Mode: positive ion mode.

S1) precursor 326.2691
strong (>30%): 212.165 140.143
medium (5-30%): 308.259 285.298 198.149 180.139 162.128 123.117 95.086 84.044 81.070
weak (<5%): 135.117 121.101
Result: Tentative composition C19H36NO3+. Retention time: 11.7 min.
Annotated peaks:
- 81.070 = C6H9+
- 84.044 = C4H6NO+
- 95.086 = C7H11+
- 121.101 = C9H13+
- 123.117 = C9H15+
- 135.117 = C10H15+
- 140.143 = C9H18N+
- 162.128 = C11H16N+
- 180.139 = C11H18NO+
- 198.149 = C11H20NO2+
- 212.165 = C12H22NO2+
- 308.259 = C19H34NO2+ (loss of H2O)

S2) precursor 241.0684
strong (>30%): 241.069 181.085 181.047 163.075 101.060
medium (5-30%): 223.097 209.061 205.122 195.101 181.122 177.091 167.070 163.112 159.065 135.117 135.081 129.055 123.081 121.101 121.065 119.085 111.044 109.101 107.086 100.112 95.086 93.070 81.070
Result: Ion C9H14NaO6+, likely [M+Na]+ of C9H14O6; structure open. Retention time: 14.1 min.
Ranked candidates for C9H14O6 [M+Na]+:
- triacetin, CC(=O)OCC(COC(C)=O)OC(C)=O: 0.16
- something else: 0.84
Annotated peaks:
- 81.070 = C6H9+
- 93.070 = C7H9+
- 95.086 = C7H11+
- 101.060 = C5H9O2+
- 111.044 = C6H7O2+
- 121.065 = C8H9O+
- 123.081 = C8H11O+
- 129.055 = C6H9O3+
- 159.065 = C7H11O4+ (loss of C2H3NaO2)
- 167.070 = C9H11O3+ (loss of H3NaO3)
- 181.047 = C7H10NaO4+ (loss of C2H4O2)
- 241.069 = C9H14NaO6+ (precursor)

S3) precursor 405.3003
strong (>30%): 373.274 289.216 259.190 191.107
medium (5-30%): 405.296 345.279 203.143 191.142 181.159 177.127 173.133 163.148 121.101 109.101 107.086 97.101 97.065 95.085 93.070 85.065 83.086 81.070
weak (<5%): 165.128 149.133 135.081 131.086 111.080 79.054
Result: Composition C25H41O4+; not identified further. Retention time: 11.9 min.
Annotated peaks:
- 81.070 = C6H9+
- 83.086 = C6H11+
- 85.065 = C5H9O+
- 93.070 = C7H9+
- 95.085 = C7H11+
- 97.065 = C6H9O+
- 97.101 = C7H13+
- 107.086 = C8H11+
- 109.101 = C8H13+
- 111.080 = C7H11O+
- 121.101 = C9H13+
- 131.086 = C10H11+
- 135.081 = C9H11O+
- 163.148 = C12H19+
- 173.133 = C13H17+
- 177.127 = C12H17O+
- 181.159 = C12H21O+
- 191.107 = C12H15O2+
- 191.142 = C13H19O+
- 203.143 = C14H19O+
- 259.190 = C14H27O4+
- 289.216 = C19H29O2+
- 345.279 = C23H37O2+ (loss of C2H4O2)
- 373.274 = C24H37O3+ (loss of CH4O)
- 405.296 = C25H41O4+ (precursor)

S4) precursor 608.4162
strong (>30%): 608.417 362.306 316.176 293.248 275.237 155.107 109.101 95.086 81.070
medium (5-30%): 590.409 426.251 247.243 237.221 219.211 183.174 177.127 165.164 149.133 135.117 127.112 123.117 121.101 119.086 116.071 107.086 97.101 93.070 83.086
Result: Composition C34H58NO8+; not identified further. Retention time: 11.7 min.
Annotated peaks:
- 81.070 = C6H9+
- 83.086 = C6H11+
- 93.070 = C7H9+
- 95.086 = C7H11+
- 97.101 = C7H13+
- 107.086 = C8H11+
- 109.101 = C8H13+
- 116.071 = C5H10NO2+
- 119.086 = C9H11+
- 121.101 = C9H13+
- 123.117 = C9H15+
- 127.112 = C8H15O+
- 135.117 = C10H15+
- 149.133 = C11H17+
- 155.107 = C9H15O2+
- 165.164 = C12H21+
- 177.127 = C12H17O+
- 183.174 = C12H23O+
- 219.211 = C16H27+
- 237.221 = C16H29O+
- 247.243 = C18H31+
- 275.237 = C19H31O+
- 293.248 = C19H33O2+
- 316.176 = C15H26NO6+
- 362.306 = C23H40NO2+
- 608.417 = C34H58NO8+ (precursor)

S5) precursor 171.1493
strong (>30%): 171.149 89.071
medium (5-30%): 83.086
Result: Ion C9H19N2O+, likely [M+H]+ of C9H18N2O; structure open. Retention time: 12.7 min.
Annotated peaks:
- 83.086 = C6H11+ (loss of C3H8N2O)
- 89.071 = C3H9N2O+ (loss of C6H10)
- 171.149 = C9H19N2O+ (precursor)

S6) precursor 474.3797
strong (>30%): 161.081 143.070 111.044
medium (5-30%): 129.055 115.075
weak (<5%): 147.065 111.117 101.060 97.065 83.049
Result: Ion C26H52NO6+, likely [M+NH4]+ of C26H48O6; structure open. Likely class: Fatty Acyls. Retention time: 11.7 min.
Annotated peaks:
- 97.065 = C6H9O+
- 111.044 = C6H7O2+
- 115.075 = C6H11O2+
- 129.055 = C6H9O3+
- 143.070 = C7H11O3+
- 161.081 = C7H13O4+

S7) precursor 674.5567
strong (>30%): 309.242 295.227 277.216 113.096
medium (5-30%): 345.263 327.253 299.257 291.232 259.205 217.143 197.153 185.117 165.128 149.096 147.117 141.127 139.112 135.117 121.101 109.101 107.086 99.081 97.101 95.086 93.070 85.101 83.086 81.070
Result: Composition C38H76NO8+; not identified further. Retention time: 12.1 min.
Annotated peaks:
- 81.070 = C6H9+
- 83.086 = C6H11+
- 85.101 = C6H13+
- 93.070 = C7H9+
- 95.086 = C7H11+
- 97.101 = C7H13+
- 99.081 = C6H11O+
- 107.086 = C8H11+
- 109.101 = C8H13+
- 113.096 = C7H13O+
- 121.101 = C9H13+
- 135.117 = C10H15+
- 139.112 = C9H15O+
- 141.127 = C9H17O+
- 147.117 = C11H15+
- 149.096 = C10H13O+
- 165.128 = C11H17O+
- 185.117 = C10H17O3+
- 197.153 = C12H21O2+
- 217.143 = C11H21O4+
- 259.205 = C18H27O+
- 277.216 = C18H29O2+
- 291.232 = C19H31O2+
- 295.227 = C18H31O3+
- 309.242 = C19H33O3+
- 327.253 = C19H35O4+
- 345.263 = C19H37O5+

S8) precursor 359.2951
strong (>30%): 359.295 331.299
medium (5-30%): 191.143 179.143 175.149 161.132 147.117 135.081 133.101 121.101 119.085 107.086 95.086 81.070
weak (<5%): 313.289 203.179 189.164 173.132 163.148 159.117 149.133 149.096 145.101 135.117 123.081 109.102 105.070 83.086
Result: Composition C24H39O2+; not identified further. Retention time: 11.7 min.
Annotated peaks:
- 81.070 = C6H9+
- 83.086 = C6H11+
- 95.086 = C7H11+
- 105.070 = C8H9+
- 107.086 = C8H11+
- 109.102 = C8H13+
- 119.085 = C9H11+
- 121.101 = C9H13+
- 123.081 = C8H11O+
- 133.101 = C10H13+
- 135.081 = C9H11O+
- 135.117 = C10H15+
- 145.101 = C11H13+
- 147.117 = C11H15+
- 149.096 = C10H13O+
- 149.133 = C11H17+
- 159.117 = C12H15+
- 161.132 = C12H17+
- 163.148 = C12H19+
- 173.132 = C13H17+
- 175.149 = C13H19+
- 179.143 = C12H19O+
- 189.164 = C14H21+
- 191.143 = C13H19O+
- 203.179 = C15H23+
- 313.289 = C23H37+ (loss of CH2O2)
- 331.299 = C23H39O+ (loss of CO)
- 359.295 = C24H39O2+ (precursor)

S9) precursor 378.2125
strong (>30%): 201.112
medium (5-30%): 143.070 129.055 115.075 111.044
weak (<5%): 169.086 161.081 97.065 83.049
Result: Ion C17H32NO8+, likely [M+NH4]+ of C17H28O8; structure open. Retention time: 13.2 min.
Annotated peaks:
- 111.044 = C6H7O2+
- 115.075 = C6H11O2+
- 129.055 = C6H9O3+
- 143.070 = C7H11O3+
- 161.081 = C7H13O4+
- 201.112 = C10H17O4+

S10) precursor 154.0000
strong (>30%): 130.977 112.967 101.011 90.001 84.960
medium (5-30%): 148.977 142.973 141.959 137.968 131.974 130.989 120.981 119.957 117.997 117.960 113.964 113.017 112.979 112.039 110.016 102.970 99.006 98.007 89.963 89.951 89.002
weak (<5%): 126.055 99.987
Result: Unknown. Retention time: 13.2 min.

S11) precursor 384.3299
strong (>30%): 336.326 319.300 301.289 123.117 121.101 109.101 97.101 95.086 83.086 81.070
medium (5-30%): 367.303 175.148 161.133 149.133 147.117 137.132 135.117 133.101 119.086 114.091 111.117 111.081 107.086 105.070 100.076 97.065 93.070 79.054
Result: Ion C23H46NOS+, likely [M+H]+ of C23H45NOS; structure open. Retention time: 11.9 min.
Annotated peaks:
- 79.054 = C6H7+
- 81.070 = C6H9+
- 83.086 = C6H11+
- 93.070 = C7H9+
- 95.086 = C7H11+
- 97.065 = C6H9O+
- 97.101 = C7H13+
- 100.076 = C5H10NO+
- 105.070 = C8H9+
- 107.086 = C8H11+
- 109.101 = C8H13+
- 111.081 = C7H11O+
- 111.117 = C8H15+
- 114.091 = C6H12NO+
- 119.086 = C9H11+
- 121.101 = C9H13+
- 123.117 = C9H15+
- 133.101 = C10H13+
- 135.117 = C10H15+
- 137.132 = C10H17+
- 147.117 = C11H15+
- 149.133 = C11H17+
- 161.133 = C12H17+
- 175.148 = C13H19+
- 301.289 = C22H37+ (loss of CH9NOS)
- 319.300 = C22H39O+ (loss of CH7NS)
- 336.326 = C22H42NO+ (loss of CH4S)
- 367.303 = C23H43OS+ (loss of NH3)

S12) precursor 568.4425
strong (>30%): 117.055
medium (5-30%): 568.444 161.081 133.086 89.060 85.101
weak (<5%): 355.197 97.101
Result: Ion C29H62NO9+, likely [M+NH4]+ of C29H58O9; structure open. Likely class: Carboxylic acids and derivatives. Retention time: 11.5 min.
Ranked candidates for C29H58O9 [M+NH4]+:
- CCCCCCCCCCCCCCOCCOCCOCCOCCOCCOCCOCC(=O)OC (in silico): 0.21
- something else: 0.79
Annotated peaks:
- 85.101 = C6H13+
- 89.060 = C4H9O2+
- 117.055 = C5H9O3+
- 133.086 = C6H13O3+
- 161.081 = C7H13O4+
- 568.444 = C29H62NO9+ (precursor)

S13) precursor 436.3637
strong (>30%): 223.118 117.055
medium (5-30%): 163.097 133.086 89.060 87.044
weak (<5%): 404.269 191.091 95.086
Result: Ion C23H50NO6+, likely [M+NH4]+ of C23H46O6; structure open. Retention time: 11.5 min.
Ranked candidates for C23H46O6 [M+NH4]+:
- CCCCCCCCCCCCCCOCCOCCOCCOCC(=O)OC (in silico): 0.20
- something else: 0.80
Annotated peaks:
- 87.044 = C4H7O2+
- 117.055 = C5H9O3+
- 163.097 = C7H15O4+
- 223.118 = C9H19O6+

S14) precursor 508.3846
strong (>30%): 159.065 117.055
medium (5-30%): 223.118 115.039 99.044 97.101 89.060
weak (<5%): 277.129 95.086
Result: Ion C26H54NO8+, likely [M+NH4]+ of C26H50O8; structure open. Retention time: 11.4 min.
Ranked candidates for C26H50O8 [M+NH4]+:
- CCCCCCCCCCCCCOCCOCCOCCOCCOC(=O)CCC(=O)OC (in silico): 0.19
- something else: 0.81
Annotated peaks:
- 89.060 = C4H9O2+
- 95.086 = C7H11+
- 97.101 = C7H13+
- 99.044 = C5H7O2+
- 115.039 = C5H7O3+
- 117.055 = C5H9O3+
- 159.065 = C7H11O4+
- 223.118 = C9H19O6+
- 277.129 = C12H21O7+

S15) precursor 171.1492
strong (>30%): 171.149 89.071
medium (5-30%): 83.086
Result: Ion C9H19N2O+, likely [M+H]+ of C9H18N2O; structure open. Retention time: 12.3 min.
Ranked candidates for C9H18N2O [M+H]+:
- 2-amino-N-cyclohexylpropanamide, CC(N)C(=O)NC1CCCCC1: 0.08
- 2-(methylamino)-N-(1-methylcyclopentyl)acetamide, CNCC(=O)NC1(C)CCCC1: 0.04
- 1-Cyclohexyl-3-ethylurea, CCNC(=O)NC1CCCCC1: 0.04
- something else: 0.84
Annotated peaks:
- 83.086 = C6H11+ (loss of C3H8N2O)
- 89.071 = C3H9N2O+ (loss of C6H10)
- 171.149 = C9H19N2O+ (precursor)

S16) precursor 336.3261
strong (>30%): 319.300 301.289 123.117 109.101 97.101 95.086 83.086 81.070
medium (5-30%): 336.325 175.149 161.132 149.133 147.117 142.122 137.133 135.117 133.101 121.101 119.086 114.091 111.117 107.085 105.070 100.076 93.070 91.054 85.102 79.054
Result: Composition C22H42NO+; not identified further. Retention time: 11.9 min.
Annotated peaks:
- 79.054 = C6H7+
- 81.070 = C6H9+
- 83.086 = C6H11+
- 85.102 = C6H13+
- 91.054 = C7H7+
- 93.070 = C7H9+
- 95.086 = C7H11+
- 97.101 = C7H13+
- 100.076 = C5H10NO+
- 105.070 = C8H9+
- 107.085 = C8H11+
- 109.101 = C8H13+
- 111.117 = C8H15+
- 114.091 = C6H12NO+
- 119.086 = C9H11+
- 121.101 = C9H13+
- 123.117 = C9H15+
- 133.101 = C10H13+
- 135.117 = C10H15+
- 137.133 = C10H17+
- 142.122 = C8H16NO+
- 147.117 = C11H15+
- 149.133 = C11H17+
- 161.132 = C12H17+
- 175.149 = C13H19+
- 301.289 = C22H37+ (loss of H2O + NH3)
- 319.300 = C22H39O+ (loss of NH3)
- 336.325 = C22H42NO+ (precursor)

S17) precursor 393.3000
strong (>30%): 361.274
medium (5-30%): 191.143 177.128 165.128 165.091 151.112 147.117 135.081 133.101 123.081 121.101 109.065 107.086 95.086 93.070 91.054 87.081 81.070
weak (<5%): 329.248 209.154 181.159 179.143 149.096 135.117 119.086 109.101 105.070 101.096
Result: Composition C24H41O4+; not identified further. Retention time: 11.4 min.
Annotated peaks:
- 81.070 = C6H9+
- 87.081 = C5H11O+
- 91.054 = C7H7+
- 93.070 = C7H9+
- 95.086 = C7H11+
- 101.096 = C6H13O+
- 105.070 = C8H9+
- 107.086 = C8H11+
- 109.065 = C7H9O+
- 109.101 = C8H13+
- 121.101 = C9H13+
- 123.081 = C8H11O+
- 133.101 = C10H13+
- 135.081 = C9H11O+
- 135.117 = C10H15+
- 147.117 = C11H15+
- 149.096 = C10H13O+
- 151.112 = C10H15O+
- 165.091 = C10H13O2+
- 165.128 = C11H17O+
- 177.128 = C12H17O+
- 179.143 = C12H19O+
- 191.143 = C13H19O+
- 209.154 = C13H21O2+
- 329.248 = C22H33O2+ (loss of C2H8O2)
- 361.274 = C23H37O3+ (loss of CH4O)

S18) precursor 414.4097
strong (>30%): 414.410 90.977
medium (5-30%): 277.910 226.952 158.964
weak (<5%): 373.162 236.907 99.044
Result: Unassigned. Retention time: 13.1 min.

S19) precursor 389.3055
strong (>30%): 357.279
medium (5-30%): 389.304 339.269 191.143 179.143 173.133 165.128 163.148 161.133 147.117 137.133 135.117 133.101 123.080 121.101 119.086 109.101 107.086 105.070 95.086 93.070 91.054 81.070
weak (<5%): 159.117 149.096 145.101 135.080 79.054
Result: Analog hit: Deoxycholic acid | CC(CCC(=O)O)C1CCC2C3CCC4CC(O)CCC4(C)C3CC(O)C12C | [M+H-H2O]+ | delta +14.0157 | +CH2. Ion formula C25H41O3+. The scaffold is a hypothesis. Retention time: 11.4 min.
Annotated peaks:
- 79.054 = C6H7+
- 81.070 = C6H9+
- 91.054 = C7H7+
- 93.070 = C7H9+
- 95.086 = C7H11+
- 105.070 = C8H9+
- 107.086 = C8H11+
- 109.101 = C8H13+
- 119.086 = C9H11+
- 121.101 = C9H13+
- 133.101 = C10H13+
- 135.117 = C10H15+
- 137.133 = C10H17+
- 145.101 = C11H13+
- 147.117 = C11H15+
- 159.117 = C12H15+
- 161.133 = C12H17+
- 163.148 = C12H19+
- 173.133 = C13H17+
- 339.269 = C24H35O+ (loss of CH6O2)
- 357.279 = C24H37O2+ (loss of CH4O)
- 389.304 = C25H41O3+ (precursor)

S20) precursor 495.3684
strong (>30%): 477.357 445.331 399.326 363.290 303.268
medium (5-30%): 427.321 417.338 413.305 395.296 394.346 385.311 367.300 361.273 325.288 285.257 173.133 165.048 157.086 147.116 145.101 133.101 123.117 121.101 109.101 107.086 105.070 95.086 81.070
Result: Ion C29H51O6+, likely [M+H]+ of C29H50O6; structure open. Retention time: 11.9 min.
Annotated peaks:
- 81.070 = C6H9+
- 95.086 = C7H11+
- 105.070 = C8H9+
- 107.086 = C8H11+
- 109.101 = C8H13+
- 121.101 = C9H13+
- 123.117 = C9H15+
- 133.101 = C10H13+
- 145.101 = C11H13+
- 147.116 = C11H15+
- 157.086 = C8H13O3+
- 173.133 = C13H17+
- 285.257 = C21H33+
- 303.268 = C21H35O+
- 361.273 = C23H37O3+
- 363.290 = C23H39O3+
- 367.300 = C26H39O+
- 385.311 = C26H41O2+
- 395.296 = C27H39O2+
- 399.326 = C27H43O2+ (loss of C2H8O4)
- 413.305 = C27H41O3+ (loss of C2H10O3)
- 427.321 = C28H43O3+ (loss of CH8O3)
- 445.331 = C28H45O4+ (loss of CH6O2)
- 477.357 = C29H49O5+ (loss of H2O)

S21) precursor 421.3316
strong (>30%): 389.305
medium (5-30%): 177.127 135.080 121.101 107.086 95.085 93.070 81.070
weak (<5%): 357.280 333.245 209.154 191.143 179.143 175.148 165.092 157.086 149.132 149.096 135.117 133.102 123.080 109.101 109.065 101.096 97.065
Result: Composition C26H45O4+; not identified further. Retention time: 11.8 min.
Annotated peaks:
- 81.070 = C6H9+
- 93.070 = C7H9+
- 95.085 = C7H11+
- 101.096 = C6H13O+
- 107.086 = C8H11+
- 109.101 = C8H13+
- 121.101 = C9H13+
- 123.080 = C8H11O+
- 135.080 = C9H11O+
- 149.132 = C11H17+
- 177.127 = C12H17O+
- 191.143 = C13H19O+
- 389.305 = C25H41O3+ (loss of CH4O)

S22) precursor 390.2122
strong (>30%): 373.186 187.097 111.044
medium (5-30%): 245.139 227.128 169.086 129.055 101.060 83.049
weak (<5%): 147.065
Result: Composition C18H32NO8+; not identified further. Likely class: Carboxylic acids and derivatives. Retention time: 13.2 min.
Annotated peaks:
- 83.049 = C5H7O+
- 101.060 = C5H9O2+
- 111.044 = C6H7O2+
- 129.055 = C6H9O3+
- 169.086 = C9H13O3+
- 187.097 = C9H15O4+
- 227.128 = C12H19O4+
- 245.139 = C12H21O5+
- 373.186 = C18H29O8+ (loss of NH3)

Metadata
Source given for the study: environmental samples
Instrument: Q Exactive
Preparation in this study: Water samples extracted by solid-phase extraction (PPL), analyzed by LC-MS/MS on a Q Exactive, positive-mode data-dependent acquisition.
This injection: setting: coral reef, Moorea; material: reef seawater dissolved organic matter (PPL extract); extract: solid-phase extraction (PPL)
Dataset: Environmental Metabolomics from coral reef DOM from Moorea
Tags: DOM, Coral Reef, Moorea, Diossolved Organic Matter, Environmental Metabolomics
